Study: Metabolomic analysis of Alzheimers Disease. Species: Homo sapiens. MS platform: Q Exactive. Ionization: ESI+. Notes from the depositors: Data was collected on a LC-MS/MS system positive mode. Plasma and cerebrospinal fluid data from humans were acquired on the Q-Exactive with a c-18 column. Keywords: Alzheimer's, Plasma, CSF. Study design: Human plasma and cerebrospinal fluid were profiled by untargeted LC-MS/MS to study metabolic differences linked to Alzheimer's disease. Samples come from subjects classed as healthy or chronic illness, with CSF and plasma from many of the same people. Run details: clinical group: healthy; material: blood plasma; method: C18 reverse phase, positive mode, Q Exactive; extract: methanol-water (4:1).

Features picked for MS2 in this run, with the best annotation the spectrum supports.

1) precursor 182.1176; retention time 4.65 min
182.118 / 49 = precursor, 136.112 / 100 = C9H14N+ loss of CH2O2, 126.055 / 16 = C6H8NO2+ loss of C4H8, 94.066 / 19 = C6H8N+ loss of C4H8O2, 80.050 / 87 = C5H6N+, 69.071 / 4, 68.050 / 7 = C4H6N+
Annotation: Ion C10H16NO2+, likely [M+H]+ of C10H15NO2; structure open. Likely class: Carboxylic acids and derivatives. Confidence 0.97.
Chance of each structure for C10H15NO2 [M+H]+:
4-methyl-2-(1h-pyrrol-1-yl)pentanoic acid, CC(C)CC(C(=O)O)n1cccc1 (0.24)
3-methyl-2-pyrrol-1-ylpentanoic acid, CCC(C)C(C(=O)O)n1cccc1 (0.06)
none of these (0.70)

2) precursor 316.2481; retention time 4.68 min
316.248 / 37 = precursor, 257.174 / 9, 155.143 / 4 = C10H19O+, 144.102 / 2 = C7H14NO2+, 85.029 / 100 = C4H5O2+, 60.082 / 12 = C3H10N+
Annotation: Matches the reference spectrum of CAR 10:0: C17H33NO4, ion [M+H]+.

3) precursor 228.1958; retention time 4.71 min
228.197 / 14 = precursor, 210.185 / 14 = C13H24NO+ loss of H2O, 193.159 / 24 = C13H21O+ loss of H2O + NH3, 175.148 / 53 = C13H19+ loss of 2 H2O + NH3, 147.117 / 14 = C11H15+ loss of C2H11NO2, 133.101 / 20 = C10H13+ loss of C3H13NO2, 109.102 / 59 = C8H13+, 97.102 / 27 = C7H13+, 95.086 / 100 = C7H11+, 83.086 / 40 = C6H11+, 81.070 / 46 = C6H9+, 69.071 / 18 = C5H9+, 67.055 / 28 = C5H7+, 55.055 / 18 = C4H7+
Annotation: The ion is C13H26NO2+. Likely class: Fatty Acyls. Confidence 1.00.

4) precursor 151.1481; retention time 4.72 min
151.148 / 22 = precursor, 109.101 / 44 = C8H13+ loss of C3H6, 95.086 / 100 = C7H11+ loss of C4H8, 81.070 / 56 = C6H9+ loss of C5H10, 79.055 / 3, 69.070 / 5 = C5H9+ loss of C6H10, 67.055 / 19 = C5H7+ loss of C6H12, 57.071 / 2, 55.055 / 3
Annotation: The ion is C11H19+. Confidence 1.00.

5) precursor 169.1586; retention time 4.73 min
169.158 / 9 = precursor, 151.148 / 20 = C11H19+ loss of H2O, 111.117 / 7 = C8H15+ loss of C3H6O, 109.102 / 42 = C8H13+ loss of C3H8O, 95.086 / 100 = C7H11+ loss of C4H10O, 87.081 / 7 = C5H11O+ loss of C6H10, 85.065 / 15 = C5H9O+ loss of C6H12, 83.086 / 23 = C6H11+ loss of C5H10O, 81.070 / 46 = C6H9+ loss of C5H12O, 71.050 / 15 = C4H7O+ loss of C7H14, 69.071 / 56 = C5H9+, 67.055 / 14 = C5H7+, 57.071 / 12 = C4H9+, 55.055 / 11 = C4H7+
Annotation: Ion C11H21O+, likely [M+H]+ of C11H20O; structure open. Confidence 0.85.
Chance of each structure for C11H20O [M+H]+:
4,8-Dimethylnona-3,7-dien-2-ol, CC(C)=CCCC(C)=CC(C)O (0.09)
5,7-dimethylnon-5-en-2-one, CCC(C)C=C(C)CCC(C)=O (0.07)
6,8-dimethylnon-5-en-2-one, CC(=O)CCC=C(C)CC(C)C (0.06)
5-methyldec-5-en-2-one, CCCCC=C(C)CCC(C)=O (0.06)
none of these (0.72)

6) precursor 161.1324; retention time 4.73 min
161.133 / 100 = precursor, 138.034 / 4, 133.101 / 33 = C10H13+ loss of C2H4, 119.086 / 55 = C9H11+ loss of C3H6, 107.086 / 3 = C8H11+ loss of C4H6, 105.070 / 42 = C8H9+ loss of C4H8, 95.086 / 8 = C7H11+ loss of C5H6, 93.070 / 23 = C7H9+ loss of C5H8, 91.055 / 22 = C7H7+ loss of C5H10, 81.070 / 20 = C6H9+ loss of C6H8, 79.055 / 8 = C6H7+ loss of C6H10, 69.071 / 6 = C5H9+ loss of C7H8, 67.055 / 9 = C5H7+ loss of C7H10, 55.055 / 2 = C4H7+
Annotation: The ion is C12H17+. Confidence 0.99.

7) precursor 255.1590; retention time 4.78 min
255.159 / 8 = precursor, 195.138 / 100 = C12H19O2+ loss of C2H4O2, 193.159 / 5 = C13H21O+ loss of CH2O3, 191.143 / 5 = C13H19O+ loss of CH2O2 + H2O, 167.143 / 9 = C11H19O+ loss of C3H4O3, 151.148 / 12 = C11H19+, 149.132 / 12 = C11H17+, 139.075 / 14 = C8H11O2+, 137.096 / 7 = C9H13O+, 135.081 / 4 = C9H11O+, 125.096 / 5 = C8H13O+, 109.102 / 18 = C8H13+, 95.086 / 6 = C7H11+, 57.071 / 9 = C4H9+
Annotation: The ion is C14H23O4+. Confidence 0.99.

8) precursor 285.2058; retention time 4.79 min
285.206 / 100 = precursor, 249.185 / 92 = C16H25O2+ loss of 2 H2O, 203.179 / 52 = C15H23+ loss of CH6O4, 147.117 / 46 = C11H15+, 135.117 / 34 = C10H15+, 133.101 / 32 = C10H13+, 121.101 / 55 = C9H13+, 119.086 / 27 = C9H11+, 109.102 / 24 = C8H13+, 107.086 / 40 = C8H11+, 97.102 / 29 = C7H13+, 95.086 / 37 = C7H11+, 93.070 / 40 = C7H9+, 81.070 / 41 = C6H9+
Annotation: The ion is C16H29O4+. Confidence 1.00.

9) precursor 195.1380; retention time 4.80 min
195.138 / 19 = precursor, 167.143 / 48 = C11H19O+ loss of CO, 151.148 / 16 = C11H19+ loss of CO2, 149.133 / 55 = C11H17+ loss of CH2O2, 139.075 / 27 = C8H11O2+ loss of C4H8, 125.096 / 30 = C8H13O+ loss of C4H6O, 123.117 / 13 = C9H15+ loss of C3H4O2, 111.081 / 49 = C7H11O+ loss of C5H8O, 109.102 / 100 = C8H13+ loss of C4H6O2, 107.086 / 17 = C8H11+ loss of C4H8O2, 95.086 / 38 = C7H11+, 93.070 / 13 = C7H9+, 67.055 / 11 = C5H7+, 57.071 / 66 = C4H9+
Annotation: The ion is C12H19O2+. Confidence 1.00.

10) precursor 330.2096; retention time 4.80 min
330.210 / 8 = precursor, 284.204 / 3, 272.168 / 100 = C14H26NO2S+ loss of C3H6O, 229.126 / 22 = C12H21O2S+, 226.163 / 6 = C13H24NS+, 168.175 / 3, 132.012 / 43 = C4H6NO2S+, 123.118 / 2, 95.086 / 3, 87.027 / 3, 86.006 / 6 = C3H4NS+, 81.071 / 6 = C6H9+, 67.055 / 3
Annotation: Ion C17H32NO3S+, likely [M+H]+ of C17H31NO3S; structure open. Confidence 0.98.

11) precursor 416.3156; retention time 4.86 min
416.316 / 42 = precursor, 341.284 / 28 = C24H37O+ loss of C2H5NO2, 323.273 / 45 = C24H35+ loss of C2H7NO3, 213.164 / 16 = C16H21+, 149.132 / 11 = C11H17+, 147.117 / 12 = C11H15+, 135.117 / 15 = C10H15+, 121.101 / 10 = C9H13+, 109.102 / 12 = C8H13+, 107.086 / 13 = C8H11+, 95.086 / 14 = C7H11+, 85.065 / 23 = C5H9O+, 81.070 / 16 = C6H9+, 76.040 / 100 = C2H6NO2+
Annotation: The ion is C26H42NO3+. Likely class: Steroids and steroid derivatives. Confidence 1.00.

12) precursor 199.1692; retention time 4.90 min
199.169 / 96 = precursor, 163.148 / 37 = C12H19+ loss of 2 H2O, 123.117 / 35 = C9H15+ loss of C3H8O2, 121.101 / 32 = C9H13+ loss of C3H10O2, 107.086 / 47 = C8H11+ loss of C4H12O2, 99.081 / 15 = C6H11O+, 95.086 / 29 = C7H11+, 93.070 / 25 = C7H9+, 85.065 / 18 = C5H9O+, 83.086 / 24 = C6H11+, 81.070 / 100 = C6H9+, 71.050 / 16 = C4H7O+, 69.071 / 19 = C5H9+, 67.055 / 35 = C5H7+
Annotation: The ion is C12H23O2+. Confidence 1.00.
